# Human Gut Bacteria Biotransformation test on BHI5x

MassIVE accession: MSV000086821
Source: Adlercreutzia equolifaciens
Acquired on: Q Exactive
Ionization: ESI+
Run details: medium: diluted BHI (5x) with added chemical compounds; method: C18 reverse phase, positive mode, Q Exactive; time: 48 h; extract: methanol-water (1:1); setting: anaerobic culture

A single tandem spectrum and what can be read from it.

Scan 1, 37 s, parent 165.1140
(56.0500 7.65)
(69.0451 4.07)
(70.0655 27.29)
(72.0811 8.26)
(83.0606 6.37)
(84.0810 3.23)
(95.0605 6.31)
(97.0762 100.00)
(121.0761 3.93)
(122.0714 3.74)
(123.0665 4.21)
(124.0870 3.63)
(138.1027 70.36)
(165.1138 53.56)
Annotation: The ion is C8H13N4+. (p = 0.99).
Annotated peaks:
- 56.0500 = C3H6N+
- 69.0451 = C3H5N2+
- 70.0655 = C4H8N+
- 72.0811 = C4H10N+
- 83.0606 = C4H7N2+
- 95.0605 = C5H7N2+
- 97.0762 = C5H9N2+
- 123.0665 = C5H7N4+
- 138.1027 = C7H12N3+
- 165.1138 = precursor
